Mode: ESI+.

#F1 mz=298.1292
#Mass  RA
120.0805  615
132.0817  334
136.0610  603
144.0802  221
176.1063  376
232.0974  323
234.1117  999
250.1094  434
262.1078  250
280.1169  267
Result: C14H20NO6+; most likely C14H19NO6 as [M+H]+. No structure assigned. RT = 76 s.
Candidates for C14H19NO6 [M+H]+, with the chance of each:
  O=C(O)C(Cc1ccccc1)NCC(=O)C(O)C(O)CO (0.22)
  O=C(O)C(Cc1ccccc1)NCC1(O)OCC(O)C1O (0.10)
  O=CC(NC(Cc1ccccc1)C(=O)O)C(O)C(O)CO (in silico) (0.03)
  something else (0.65)
Assigned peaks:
  280.1169 C14H18NO5+ loss of H2O
  262.1078 C14H16NO4+ loss of 2 H2O
  234.1117 C13H16NO3+ loss of CH2O2 + H2O
  232.0974 C13H14NO3+ loss of CH6O3
  176.1063 C11H14NO+
  144.0802 C10H10N+
  136.0610 C4H10NO4+
  132.0817 C9H10N+
  120.0805 C8H10N+

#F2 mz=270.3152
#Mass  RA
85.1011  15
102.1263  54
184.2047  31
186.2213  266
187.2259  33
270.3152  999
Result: Ion formula C18H40N+; adduct and structure open. RT = 323 s.
Assigned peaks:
  270.3152 C18H40N+ precursor
  186.2213 C12H28N+ loss of C6H12
  85.1011 C6H13+

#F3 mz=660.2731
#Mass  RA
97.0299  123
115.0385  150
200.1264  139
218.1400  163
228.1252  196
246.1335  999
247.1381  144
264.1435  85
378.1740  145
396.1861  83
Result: Formula only (level 4): C34H35F2N7O5, [M+H]+. RT = 57 s.
Assigned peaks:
  115.0385 C5H7O3+
  97.0299 C2H6FO3+

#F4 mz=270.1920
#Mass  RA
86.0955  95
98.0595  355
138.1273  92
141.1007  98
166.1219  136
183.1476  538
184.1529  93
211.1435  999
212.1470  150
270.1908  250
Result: C12H24N5O2+; most likely C12H23N5O2 as [M+H]+. No structure assigned. Likely class: Carboxylic acids and derivatives. RT = 105 s.
Candidates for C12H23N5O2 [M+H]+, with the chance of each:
  cyclo(L-Leu-Arg), CC(C)CC1NC(=O)C(CCCNC(=N)N)NC1=O (0.44)
  CCC(C)C1NC(=O)C(CCCNC(=N)N)NC1=O (in silico) (0.07)
  something else (0.49)
Assigned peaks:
  270.1908 C12H24N5O2+ precursor
  211.1435 C11H19N2O2+ loss of CH5N3
  166.1219 C10H16NO+
  138.1273 C9H16N+
  98.0595 C5H8NO+
  86.0955 C5H12N+

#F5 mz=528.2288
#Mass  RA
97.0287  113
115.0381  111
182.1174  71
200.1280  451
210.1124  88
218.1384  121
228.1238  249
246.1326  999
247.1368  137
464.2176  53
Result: Ion formula C21H38NO14+; adduct and structure open. RT = 56 s.
Assigned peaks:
  246.1326 C11H20NO5+
  228.1238 C11H18NO4+
  218.1384 C10H20NO4+
  210.1124 C11H16NO3+
  200.1280 C10H18NO3+
  182.1174 C10H16NO2+
  115.0381 C5H7O3+
  97.0287 C5H5O2+

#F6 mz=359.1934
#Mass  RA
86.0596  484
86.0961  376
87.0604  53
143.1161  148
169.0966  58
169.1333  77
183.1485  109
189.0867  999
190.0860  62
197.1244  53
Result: C15H27N4O6+; most likely C15H26N4O6 as [M+H]+. No structure assigned. RT = 76 s.
Candidates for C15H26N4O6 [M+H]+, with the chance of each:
  CC(C)CC(NC(=O)CN)C(=O)N1CC(O)CC1C(=O)NCC(=O)O (in silico) (0.10)
  CCC(C)C(NC(=O)CN)C(=O)N1CC(O)CC1C(=O)NCC(=O)O (in silico) (0.04)
  something else (0.86)
Assigned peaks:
  197.1244 C5H17N4O4+
  190.0860 C11H12NO2+
  189.0867 C7H13N2O4+
  183.1485 C10H19N2O+
  169.1333 C9H17N2O+
  169.0966 C8H13N2O2+
  86.0961 C5H12N+
  86.0596 C4H8NO+

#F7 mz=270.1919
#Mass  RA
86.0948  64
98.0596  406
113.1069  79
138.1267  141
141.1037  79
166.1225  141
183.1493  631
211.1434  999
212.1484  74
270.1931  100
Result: C12H24N5O2+; most likely C12H23N5O2 as [M+H]+. No structure assigned. RT = 106 s.
Candidates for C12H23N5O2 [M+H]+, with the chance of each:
  cyclo(L-Leu-Arg), CC(C)CC1NC(=O)C(CCCNC(=N)N)NC1=O (0.44)
  CCC(C)C1NC(=O)C(CCCNC(=N)N)NC1=O (in silico) (0.07)
  something else (0.49)
Assigned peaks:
  270.1931 C12H24N5O2+ precursor
  211.1434 C11H19N2O2+ loss of CH5N3
  183.1493 C10H19N2O+ loss of C2H5N3O
  166.1225 C10H16NO+
  113.1069 C6H13N2+
  98.0596 C5H8NO+

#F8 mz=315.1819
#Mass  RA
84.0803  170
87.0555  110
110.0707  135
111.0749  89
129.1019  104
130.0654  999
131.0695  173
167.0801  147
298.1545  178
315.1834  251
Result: Tentative composition C17H23N4O2+. RT = 103 s.
Assigned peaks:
  315.1834 C17H23N4O2+ precursor
  298.1545 C17H20N3O2+ loss of NH3
  130.0654 C9H8N+
  129.1019 C6H13N2O+
  110.0707 C5H8N3+
  87.0555 C3H7N2O+
  84.0803 C5H10N+

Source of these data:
Organism: Cutibacterium acnes
Mass spectrometer: maXis
Sample metadata: medium: fecal culture medium with bile salts; method: polar C18 reverse phase, positive ESI, maXis Q-ToF; time: 72 h anaerobic incubation; extract: methanol; material: bacterial culture; strain: Propionibacterium acnes HL086PA1
Title: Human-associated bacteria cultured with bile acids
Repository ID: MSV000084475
